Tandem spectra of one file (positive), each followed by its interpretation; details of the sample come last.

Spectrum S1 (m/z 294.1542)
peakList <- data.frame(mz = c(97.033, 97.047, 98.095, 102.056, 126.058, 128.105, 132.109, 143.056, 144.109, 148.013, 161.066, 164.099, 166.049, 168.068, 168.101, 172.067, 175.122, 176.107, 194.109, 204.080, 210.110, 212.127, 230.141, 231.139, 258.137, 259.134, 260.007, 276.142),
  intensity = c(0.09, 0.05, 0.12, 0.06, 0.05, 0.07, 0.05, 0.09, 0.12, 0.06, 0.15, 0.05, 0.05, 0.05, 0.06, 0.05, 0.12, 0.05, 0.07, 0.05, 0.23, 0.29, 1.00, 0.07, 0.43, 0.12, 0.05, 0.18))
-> Likely formula C12H23NO7 ([M+H]+, ion C12H24NO7+). Retention time: 24 s.
Fragment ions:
- 276.142: C12H22NO6+
- 230.141: C11H20NO4+
- 212.127: C11H18NO3+
- 176.107: C11H14NO+
- 168.101: C9H14NO2+
- 102.056: C4H8NO2+
- 98.095: C6H12N+

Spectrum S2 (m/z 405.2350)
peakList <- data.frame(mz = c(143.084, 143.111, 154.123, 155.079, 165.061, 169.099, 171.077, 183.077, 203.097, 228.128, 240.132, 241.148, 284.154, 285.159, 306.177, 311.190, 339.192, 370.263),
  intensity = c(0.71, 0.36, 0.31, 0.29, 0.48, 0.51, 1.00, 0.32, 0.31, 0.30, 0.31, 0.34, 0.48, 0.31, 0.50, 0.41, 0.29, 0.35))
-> Not annotated. Retention time: 203 s.

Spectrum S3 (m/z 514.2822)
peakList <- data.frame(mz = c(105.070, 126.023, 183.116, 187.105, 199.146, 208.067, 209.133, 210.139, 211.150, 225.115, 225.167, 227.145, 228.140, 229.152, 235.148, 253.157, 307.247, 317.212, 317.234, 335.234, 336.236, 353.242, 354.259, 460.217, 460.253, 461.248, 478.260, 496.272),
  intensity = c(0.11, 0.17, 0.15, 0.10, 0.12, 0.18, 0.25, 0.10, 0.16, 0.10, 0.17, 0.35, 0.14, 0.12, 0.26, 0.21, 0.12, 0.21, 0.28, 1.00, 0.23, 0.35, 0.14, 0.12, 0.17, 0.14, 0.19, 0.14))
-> The ion is C26H44NO7S+. Likely class: Steroids and steroid derivatives. Retention time: 242 s.
Fragment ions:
- 496.272: C26H42NO6S+
- 478.260: C26H40NO5S+
- 460.253: C26H38NO4S+
- 335.234: C24H31O+
- 317.234: C17H33O5+
- 253.157: C18H21O+
- 235.148: C18H19+
- 225.167: C14H25S+
- 209.133: C16H17+
- 183.116: C14H15+
- 126.023: C2H8NO3S+
- 105.070: C8H9+

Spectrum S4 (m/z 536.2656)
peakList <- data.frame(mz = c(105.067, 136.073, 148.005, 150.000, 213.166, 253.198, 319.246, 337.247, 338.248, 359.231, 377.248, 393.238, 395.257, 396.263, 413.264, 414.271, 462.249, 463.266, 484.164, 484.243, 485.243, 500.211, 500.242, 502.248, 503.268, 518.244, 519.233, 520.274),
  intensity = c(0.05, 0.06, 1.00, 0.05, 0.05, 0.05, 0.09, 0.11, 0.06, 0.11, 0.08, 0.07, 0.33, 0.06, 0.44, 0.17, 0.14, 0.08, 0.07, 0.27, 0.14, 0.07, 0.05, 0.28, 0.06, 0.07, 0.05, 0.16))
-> Ion formula probably C26H43NNaO7S+. Likely class: Steroids and steroid derivatives. Retention time: 256 s.
Fragment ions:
- 414.271: C22H40NO4S+
- 413.264: C24H38NaO4+
- 136.073: C6H11NNaO+

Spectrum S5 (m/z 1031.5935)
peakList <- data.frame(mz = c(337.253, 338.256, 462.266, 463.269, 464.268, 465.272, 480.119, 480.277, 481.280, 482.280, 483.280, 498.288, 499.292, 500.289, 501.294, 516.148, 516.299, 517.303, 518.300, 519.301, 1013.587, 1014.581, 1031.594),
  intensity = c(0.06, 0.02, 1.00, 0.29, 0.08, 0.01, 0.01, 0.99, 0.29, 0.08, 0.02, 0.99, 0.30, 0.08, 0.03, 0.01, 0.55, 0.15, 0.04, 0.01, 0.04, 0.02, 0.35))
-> The ion is C52H91N2O14S2+. Likely class: Steroids and steroid derivatives. Retention time: 258 s.

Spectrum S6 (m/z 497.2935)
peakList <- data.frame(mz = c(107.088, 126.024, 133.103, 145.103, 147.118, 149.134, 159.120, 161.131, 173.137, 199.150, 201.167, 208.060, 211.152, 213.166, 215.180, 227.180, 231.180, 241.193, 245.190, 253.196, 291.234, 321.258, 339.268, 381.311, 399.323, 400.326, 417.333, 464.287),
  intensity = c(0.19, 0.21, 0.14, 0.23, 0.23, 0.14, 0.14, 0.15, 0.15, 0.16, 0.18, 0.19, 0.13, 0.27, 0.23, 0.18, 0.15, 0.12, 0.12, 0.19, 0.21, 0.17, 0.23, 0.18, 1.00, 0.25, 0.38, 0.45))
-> 5b-Cyprinol sulfate, CC(CCCC(CO)COS(=O)(=O)O)C1CCC2C3C(O)CC4CC(O)CCC4(C)C3CC(O)C12C or a close isomer (C27H48O8S, [M+H-2H2O]+). Likely class: Steroids and steroid derivatives. Retention time: 291 s.
Fragment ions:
- 417.333: C27H45O3+
- 399.323: C27H43O2+
- 339.268: C24H35O+
- 253.196: C19H25+
- 245.190: C17H25O+
- 241.193: C18H25+
- 231.180: C13H27OS+
- 227.180: C17H23+
- 215.180: C16H23+
- 211.152: C13H23S+
- 201.167: C12H25S+
- 173.137: C10H21S+
- 161.131: C12H17+
- 159.120: C9H19S+
- 149.134: C11H17+
- 147.118: C11H15+
- 145.103: C11H13+
- 133.103: C10H13+
Chance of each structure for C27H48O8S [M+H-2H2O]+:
- 5b-Cyprinol sulfate, CC(CCCC(CO)COS(=O)(=O)O)C1CCC2C3C(O)CC4CC(O)CCC4(C)C3CC(O)C12C, p=28%
- other, p=72%

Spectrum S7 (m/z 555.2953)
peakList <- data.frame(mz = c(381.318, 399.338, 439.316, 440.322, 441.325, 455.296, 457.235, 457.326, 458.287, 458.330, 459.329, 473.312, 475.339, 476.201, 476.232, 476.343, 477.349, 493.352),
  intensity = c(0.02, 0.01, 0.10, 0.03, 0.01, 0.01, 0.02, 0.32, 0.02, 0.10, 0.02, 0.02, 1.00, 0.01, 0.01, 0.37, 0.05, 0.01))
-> Likely formula C27H48O8S ([M+Na]+, ion C27H48NaO8S+). Likely class: Steroids and steroid derivatives. Retention time: 291 s.
Fragment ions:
- 475.339: C27H48NaO5+
- 457.326: C27H46NaO4+

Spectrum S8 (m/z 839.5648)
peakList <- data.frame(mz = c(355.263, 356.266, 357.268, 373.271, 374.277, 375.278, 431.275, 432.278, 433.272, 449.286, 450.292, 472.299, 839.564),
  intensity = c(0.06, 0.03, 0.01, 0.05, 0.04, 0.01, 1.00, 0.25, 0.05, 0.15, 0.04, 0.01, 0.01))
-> The ion is C48H80NaO10+. Likely class: Steroids and steroid derivatives. Retention time: 299 s.

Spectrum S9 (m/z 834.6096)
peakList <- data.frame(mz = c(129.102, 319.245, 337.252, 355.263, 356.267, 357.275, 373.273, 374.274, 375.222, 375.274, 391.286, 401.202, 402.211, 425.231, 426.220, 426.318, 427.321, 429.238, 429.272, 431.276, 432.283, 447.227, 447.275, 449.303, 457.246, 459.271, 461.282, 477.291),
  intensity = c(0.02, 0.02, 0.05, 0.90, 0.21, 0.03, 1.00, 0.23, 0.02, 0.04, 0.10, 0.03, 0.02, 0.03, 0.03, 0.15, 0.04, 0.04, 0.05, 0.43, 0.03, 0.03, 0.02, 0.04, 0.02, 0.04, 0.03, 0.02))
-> The ion is C48H84NO10+. Likely class: Steroids and steroid derivatives. Retention time: 301 s.
Fragment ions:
- 459.271: C27H39O6+
- 449.303: C30H41O3+
- 429.272: C19H41O10+
- 391.286: C24H39O4+
- 375.274: C20H39O6+
- 373.273: C24H37O3+
- 355.263: C24H35O2+
- 337.252: C24H33O+

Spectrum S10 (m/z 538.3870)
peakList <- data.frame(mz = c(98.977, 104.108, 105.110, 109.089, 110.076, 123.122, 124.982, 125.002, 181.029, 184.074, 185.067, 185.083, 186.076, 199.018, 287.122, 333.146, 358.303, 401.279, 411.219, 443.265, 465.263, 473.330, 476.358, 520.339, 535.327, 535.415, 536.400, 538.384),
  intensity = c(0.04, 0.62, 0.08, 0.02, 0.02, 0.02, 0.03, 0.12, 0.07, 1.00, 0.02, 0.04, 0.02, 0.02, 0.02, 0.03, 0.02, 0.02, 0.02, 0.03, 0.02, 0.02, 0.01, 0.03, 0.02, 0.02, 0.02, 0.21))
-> lysophosphatidylcholine; LPC 19:0; C27H56NO7P; [M+H]+. Retention time: 369 s.
Fragment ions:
- 538.384: precursor
- 184.074: C5H15NO4P+
- 125.002: C2H6O4P+
- 104.108: C5H14NO+

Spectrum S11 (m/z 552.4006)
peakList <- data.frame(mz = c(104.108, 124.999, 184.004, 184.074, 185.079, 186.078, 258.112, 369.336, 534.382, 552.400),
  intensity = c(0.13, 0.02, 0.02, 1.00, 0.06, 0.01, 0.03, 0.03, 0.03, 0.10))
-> lysophosphatidylcholine; LPC 20:0; C28H58NO7P; [M+H]+. Branching and the place of the chain on the backbone are not determined. Retention time: 392 s.
Fragment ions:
- 552.400: precursor
- 184.074: C5H15NO4P+
- 104.108: C5H14NO+

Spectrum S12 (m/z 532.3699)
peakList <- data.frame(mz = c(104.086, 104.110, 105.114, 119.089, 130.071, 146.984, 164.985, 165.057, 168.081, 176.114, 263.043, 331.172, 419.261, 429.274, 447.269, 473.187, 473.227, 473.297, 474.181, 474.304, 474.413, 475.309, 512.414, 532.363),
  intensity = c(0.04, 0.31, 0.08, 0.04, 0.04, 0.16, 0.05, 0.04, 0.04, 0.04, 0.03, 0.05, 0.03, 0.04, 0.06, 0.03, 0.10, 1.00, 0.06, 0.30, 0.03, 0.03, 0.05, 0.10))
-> Likely formula C26H56NO6P ([M+Na]+, ion C26H56NNaO6P+). Likely class: Glycerophospholipids. Retention time: 396 s.
Fragment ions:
- 473.297: C23H47NaO6P+
Chance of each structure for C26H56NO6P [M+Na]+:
- CCCCCCCCCCCCCCCCCOCC(COP(=O)([O-])OCC[N+](C)(C)C)OC, p=7%
- 1-O-Hexadecyl-2-O-ethyl-glycero-3-phosphocholine, CCCCCCCCCCCCCCCCOCC(COP(=O)([O-])OCC[N+](C)(C)C)OCC, p=4%
- other, p=89%

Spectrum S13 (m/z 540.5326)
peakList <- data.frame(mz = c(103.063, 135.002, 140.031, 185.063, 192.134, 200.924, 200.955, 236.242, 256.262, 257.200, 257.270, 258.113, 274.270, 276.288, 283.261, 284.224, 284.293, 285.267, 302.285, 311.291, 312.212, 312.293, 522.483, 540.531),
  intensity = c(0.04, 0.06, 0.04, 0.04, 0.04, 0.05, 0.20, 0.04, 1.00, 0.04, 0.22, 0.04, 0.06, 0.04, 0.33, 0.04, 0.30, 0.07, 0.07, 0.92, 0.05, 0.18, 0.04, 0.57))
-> The ion is C34H70NO3+. Retention time: 473 s.
Fragment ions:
- 540.531: precursor
- 284.293: C18H38NO+
- 283.261: C18H35O2+
- 256.262: C16H34NO+

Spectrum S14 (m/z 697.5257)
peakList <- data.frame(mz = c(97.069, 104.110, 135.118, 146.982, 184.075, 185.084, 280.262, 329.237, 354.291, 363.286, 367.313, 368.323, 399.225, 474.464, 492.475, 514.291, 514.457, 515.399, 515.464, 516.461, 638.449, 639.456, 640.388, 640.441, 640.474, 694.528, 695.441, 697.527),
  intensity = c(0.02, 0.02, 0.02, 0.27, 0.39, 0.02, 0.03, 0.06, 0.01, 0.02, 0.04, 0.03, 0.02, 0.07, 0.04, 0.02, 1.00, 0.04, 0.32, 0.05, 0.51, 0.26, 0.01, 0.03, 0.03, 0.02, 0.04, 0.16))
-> Likely formula C37H75N2O6P ([M+Na]+, ion C37H75N2NaO6P+). Likely class: Sphingolipids. Retention time: 479 s.
Fragment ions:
- 697.527: precursor
- 638.449: C34H66NNaO6P+
- 146.982: C2H5NaO4P+

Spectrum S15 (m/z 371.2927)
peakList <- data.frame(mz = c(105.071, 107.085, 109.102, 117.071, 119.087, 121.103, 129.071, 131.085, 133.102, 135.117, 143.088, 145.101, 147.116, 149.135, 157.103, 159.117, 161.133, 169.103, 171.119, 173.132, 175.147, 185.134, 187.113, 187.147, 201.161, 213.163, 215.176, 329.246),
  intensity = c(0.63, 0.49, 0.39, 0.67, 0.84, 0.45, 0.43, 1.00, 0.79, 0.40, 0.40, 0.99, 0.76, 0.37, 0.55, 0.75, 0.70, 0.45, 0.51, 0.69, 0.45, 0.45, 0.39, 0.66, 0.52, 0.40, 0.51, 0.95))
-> The ion is C25H39O2+. Retention time: 494 s.
Fragment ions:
- 329.246: C22H33O2+
- 213.163: C16H21+
- 187.147: C14H19+
- 187.113: C13H15O+
- 185.134: C14H17+
- 175.147: C13H19+
- 173.132: C13H17+
- 169.103: C13H13+
- 161.133: C12H17+
- 159.117: C12H15+
- 157.103: C12H13+
- 147.116: C11H15+
- 145.101: C11H13+
- 135.117: C10H15+
- 133.102: C10H13+
- 131.085: C10H11+
- 129.071: C10H9+
- 119.087: C9H11+
- 117.071: C9H9+
- 109.102: C8H13+
- 107.085: C8H11+
- 105.071: C8H9+

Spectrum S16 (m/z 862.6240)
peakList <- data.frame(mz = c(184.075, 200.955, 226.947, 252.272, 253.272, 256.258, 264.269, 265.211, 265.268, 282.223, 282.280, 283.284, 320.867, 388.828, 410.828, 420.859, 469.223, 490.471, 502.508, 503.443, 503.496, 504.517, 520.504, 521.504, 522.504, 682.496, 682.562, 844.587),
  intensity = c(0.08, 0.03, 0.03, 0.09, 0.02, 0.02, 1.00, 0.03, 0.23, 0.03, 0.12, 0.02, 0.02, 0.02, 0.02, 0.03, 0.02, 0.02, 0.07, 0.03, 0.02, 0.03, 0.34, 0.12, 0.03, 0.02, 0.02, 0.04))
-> Tentative: Hex2Cer 18:1;O2/16:0 (C46H87NO13, [M+H]+). Double-bond positions are not determined. Belongs to dihexosylceramide. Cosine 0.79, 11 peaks. Retention time: 502 s.
Fragment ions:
- 682.562: C40H76NO7+
- 504.517: C34H66NO+
- 282.280: C18H36NO+
- 264.269: C18H34N+

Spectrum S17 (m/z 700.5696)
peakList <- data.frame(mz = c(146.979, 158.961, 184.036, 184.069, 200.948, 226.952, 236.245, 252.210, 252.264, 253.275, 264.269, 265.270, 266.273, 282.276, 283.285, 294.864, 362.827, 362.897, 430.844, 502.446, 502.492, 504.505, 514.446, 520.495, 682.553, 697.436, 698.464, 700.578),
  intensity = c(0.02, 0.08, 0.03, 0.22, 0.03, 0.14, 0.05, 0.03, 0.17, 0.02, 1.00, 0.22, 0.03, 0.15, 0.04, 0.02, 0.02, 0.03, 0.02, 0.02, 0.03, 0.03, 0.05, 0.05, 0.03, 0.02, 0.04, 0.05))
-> Lipid: HexCer 18:1;O2/16:0 (C40H77NO8, [M+H]+). Double-bond positions are not determined. Retention time: 519 s.
Fragment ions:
- 700.578: precursor
- 514.446: C30H60NO5+
- 264.269: C18H34N+

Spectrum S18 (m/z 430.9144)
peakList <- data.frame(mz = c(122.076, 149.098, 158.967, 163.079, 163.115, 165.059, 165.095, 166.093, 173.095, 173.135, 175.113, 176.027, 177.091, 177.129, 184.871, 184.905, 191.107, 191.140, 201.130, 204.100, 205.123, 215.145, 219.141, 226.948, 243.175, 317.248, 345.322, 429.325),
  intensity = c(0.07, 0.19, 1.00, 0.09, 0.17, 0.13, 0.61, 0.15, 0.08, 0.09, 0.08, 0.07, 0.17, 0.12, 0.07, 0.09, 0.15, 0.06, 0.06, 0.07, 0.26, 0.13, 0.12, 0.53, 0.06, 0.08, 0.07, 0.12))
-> Unknown. Retention time: 531 s.

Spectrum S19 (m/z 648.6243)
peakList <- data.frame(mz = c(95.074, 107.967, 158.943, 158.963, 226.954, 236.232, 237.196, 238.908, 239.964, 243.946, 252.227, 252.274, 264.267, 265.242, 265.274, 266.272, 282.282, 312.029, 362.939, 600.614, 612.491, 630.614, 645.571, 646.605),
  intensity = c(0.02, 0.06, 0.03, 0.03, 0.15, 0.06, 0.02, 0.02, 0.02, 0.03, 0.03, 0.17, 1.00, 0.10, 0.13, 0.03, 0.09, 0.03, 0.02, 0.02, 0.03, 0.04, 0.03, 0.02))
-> Fragments are those of a ceramide. Mass fits Cer 18:1;O2/24:1, C42H81NO3, as [M+H]+. Retention time: 694 s.
Fragment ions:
- 282.282: C18H36NO+
- 264.267: C18H34N+

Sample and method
Source given for the study: animalia
Instrument: maXis
Preparation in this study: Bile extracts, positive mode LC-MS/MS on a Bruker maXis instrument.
Method: positive mode LC-MS/MS, maXis
Material: bile
Title: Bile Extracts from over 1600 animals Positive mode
Tags: Bile Acids, Animals, Bile Salts
